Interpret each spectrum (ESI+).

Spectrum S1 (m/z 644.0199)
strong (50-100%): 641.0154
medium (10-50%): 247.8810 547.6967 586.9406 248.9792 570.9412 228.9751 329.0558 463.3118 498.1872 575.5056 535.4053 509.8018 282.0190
No confident match or formula. Retention time: 108 s.

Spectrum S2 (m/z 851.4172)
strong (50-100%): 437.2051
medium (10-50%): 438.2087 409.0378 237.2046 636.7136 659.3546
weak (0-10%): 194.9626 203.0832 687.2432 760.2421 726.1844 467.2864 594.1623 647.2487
C46H60N4NaO10+; most likely C23H30N2O5 as [2M+Na]+. No structure assigned. Class: Phenols. Another ion of the same compound would help confirm this. (p = 0.91). Retention time: 184 s.
Peaks:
237.2046 C11H26N4Na+
647.2487 C35H36N4NaO7+

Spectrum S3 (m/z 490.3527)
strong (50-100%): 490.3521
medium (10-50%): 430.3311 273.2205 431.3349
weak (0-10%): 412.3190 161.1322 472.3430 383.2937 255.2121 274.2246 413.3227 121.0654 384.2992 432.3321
C29H48NO5+; most likely C29H47NO5 as [M+H]+. No structure assigned. Class: Steroids and steroid derivatives. (p = 0.94). Retention time: 244 s.
Possible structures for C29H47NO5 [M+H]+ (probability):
CC(=O)OC1CC(CO)CNC12OC1CC3C4CCC5CC(O)CCC5(C)C4CCC3(C)C1C2C (in silico) 0.15
CC(=O)OC1CCC2(C)C(CCC3C2CCC2(C)C3CC3OC4(NCC(CO)CC4O)C(C)C32)C1 (in silico) 0.03
other 0.82
Peaks:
121.0654 C8H9O+
161.1322 C12H17+
255.2121 C19H27+
273.2205 C19H29O+
383.2937 C26H39O2+
430.3311 C27H44NO3+
472.3430 C29H46NO4+
490.3521 C29H48NO5+ precursor

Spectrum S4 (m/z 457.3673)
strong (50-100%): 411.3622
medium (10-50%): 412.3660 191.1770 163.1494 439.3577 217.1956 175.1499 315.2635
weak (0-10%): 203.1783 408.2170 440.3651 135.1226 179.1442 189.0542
The ion is C30H49O3+. Class: Prenol lipids. (p = 1.00). Retention time: 420 s.
Possible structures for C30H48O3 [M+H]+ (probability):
Betulinic Acid, C=C(C)C1CCC2(C(=O)O)CCC3(C)C(CCC4C5(C)CCC(O)C(C)(C)C5CCC43C)C12 0.20
Oleanolic acid, CC1(C)CCC2(C(=O)O)CCC3(C)C(=CCC4C5(C)CCC(O)C(C)(C)C5CCC43C)C2C1 0.03
other 0.77
Peaks:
163.1494 C12H19+
179.1442 C12H19O+
189.0542 C11H9O3+
203.1783 C15H23+
217.1956 C16H25+
411.3622 C29H47O+
439.3577 C30H47O2+

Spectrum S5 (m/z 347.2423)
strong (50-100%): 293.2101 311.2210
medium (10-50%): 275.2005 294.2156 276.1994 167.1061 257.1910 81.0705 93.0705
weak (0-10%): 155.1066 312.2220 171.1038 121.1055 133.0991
C18H35O6+; most likely C18H34O6 as [M+H]+. No structure assigned. Class: Fatty Acyls. (p = 0.95). Retention time: 236 s.
Possible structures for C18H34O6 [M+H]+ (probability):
Phloionic acid, O=C(O)CCCCCCCC(O)C(O)CCCCCCCC(=O)O 0.46
13-(2,3-dihydroxycyclopentyl)-6,7-dihydroxytridecanoic acid, O=C(O)CCCCC(O)C(O)CCCCCCC1CCC(O)C1O 0.03
other 0.51
Peaks:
81.0705 C6H9+
93.0705 C7H9+
155.1066 C9H15O2+
167.1061 C10H15O2+
257.1910 C18H25O+
275.2005 C18H27O2+
293.2101 C18H29O3+
311.2210 C18H31O4+

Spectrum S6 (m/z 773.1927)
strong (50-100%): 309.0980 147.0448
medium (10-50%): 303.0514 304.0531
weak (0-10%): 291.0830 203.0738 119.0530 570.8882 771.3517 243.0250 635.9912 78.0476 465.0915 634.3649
C36H37O19+; most likely C36H36O19 as [M+H]+. No structure assigned. Class: Flavonoids. (p = 0.96). Retention time: 176 s.
Peaks:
147.0448 C9H7O2+
303.0514 C15H11O7+
309.0980 C15H17O7+
465.0915 C17H21O15+

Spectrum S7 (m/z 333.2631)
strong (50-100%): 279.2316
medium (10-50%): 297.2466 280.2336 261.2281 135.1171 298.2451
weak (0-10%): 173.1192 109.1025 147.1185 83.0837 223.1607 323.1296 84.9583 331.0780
C18H37O5+; most likely C18H36O5 as [M+H]+. No structure assigned. Class: Fatty Acyls. (p = 0.91). Retention time: 241 s.
Peaks:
109.1025 C8H13+
135.1171 C10H15+
279.2316 C18H31O2+

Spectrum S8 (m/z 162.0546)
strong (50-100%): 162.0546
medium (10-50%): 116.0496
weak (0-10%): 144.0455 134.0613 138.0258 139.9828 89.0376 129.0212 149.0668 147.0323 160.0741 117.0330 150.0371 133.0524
The ion is C9H8NO2+. May be an in-source fragment. (p = 1.00). Retention time: 93 s.
Peaks:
89.0376 C7H5+
116.0496 C8H6N+
117.0330 C8H5O+
134.0613 C8H8NO+
144.0455 C9H6NO+
162.0546 C9H8NO2+ precursor

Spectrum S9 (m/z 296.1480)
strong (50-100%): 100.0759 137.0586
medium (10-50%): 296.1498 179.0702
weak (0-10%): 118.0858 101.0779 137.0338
C15H22NO5+; most likely C15H21NO5 as [M+H]+. No structure assigned. Class: Phenols. (p = 0.95). Retention time: 149 s.
Possible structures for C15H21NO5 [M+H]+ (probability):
COc1cc(CCC(=O)NCCCCC(=O)O)ccc1O (in silico) 0.20
other 0.80
Peaks:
100.0759 C5H10NO+
118.0858 C5H12NO2+
137.0586 C8H9O2+
179.0702 C10H11O3+
296.1498 C15H22NO5+ precursor

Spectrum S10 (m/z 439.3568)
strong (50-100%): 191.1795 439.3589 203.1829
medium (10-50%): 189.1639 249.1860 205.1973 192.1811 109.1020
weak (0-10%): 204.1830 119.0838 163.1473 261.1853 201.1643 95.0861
The ion is C30H47O2+. Class: Prenol lipids. (p = 1.00). Retention time: 419 s.
Peaks:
95.0861 C7H11+
109.1020 C8H13+
163.1473 C12H19+
189.1639 C14H21+
191.1795 C14H23+
201.1643 C15H21+
249.1860 C16H25O2+
261.1853 C17H25O2+
439.3589 C30H47O2+ precursor

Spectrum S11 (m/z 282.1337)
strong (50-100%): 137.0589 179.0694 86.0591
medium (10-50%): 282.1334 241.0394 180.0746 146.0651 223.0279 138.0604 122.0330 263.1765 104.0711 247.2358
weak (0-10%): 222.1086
C14H20NO5+; most likely C14H19NO5 as [M+H]+. No structure assigned. (p = 0.93). Retention time: 132 s.
Possible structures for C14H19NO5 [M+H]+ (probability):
COc1cc(CCC(=O)NCCCC(=O)O)ccc1O 0.38
other 0.62
Peaks:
86.0591 C4H8NO+
104.0711 C4H10NO2+
137.0589 C8H9O2+
179.0694 C10H11O3+
282.1334 C14H20NO5+ precursor

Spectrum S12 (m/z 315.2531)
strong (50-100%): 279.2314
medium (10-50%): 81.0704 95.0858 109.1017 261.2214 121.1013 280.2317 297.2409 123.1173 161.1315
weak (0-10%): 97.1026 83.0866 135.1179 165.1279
The ion is C18H35O4+. (p = 1.00). Retention time: 293 s.
Peaks:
81.0704 C6H9+
83.0866 C6H11+
95.0858 C7H11+
109.1017 C8H13+
121.1013 C9H13+
123.1173 C9H15+
135.1179 C10H15+
161.1315 C12H17+
165.1279 C11H17O+
261.2214 C18H29O+
279.2314 C18H31O2+
297.2409 C18H33O3+

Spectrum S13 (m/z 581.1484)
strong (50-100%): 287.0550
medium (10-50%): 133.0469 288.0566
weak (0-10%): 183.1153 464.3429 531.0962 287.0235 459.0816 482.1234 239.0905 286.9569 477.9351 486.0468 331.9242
The ion is C26H29O15+. Class: Flavonoids. (p = 0.94). Retention time: 169 s.
Peaks:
239.0905 C12H15O5+
287.0235 C7H11O12+
287.0550 C15H11O6+

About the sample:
Sample origin: Homo sapiens
Acquired on: impact
Time: day 12
Material: feces
Method: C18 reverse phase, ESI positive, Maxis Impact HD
Extract: ethanol-water (9:1)
Clinical group: healthy
Dataset: Malawi Legume Study
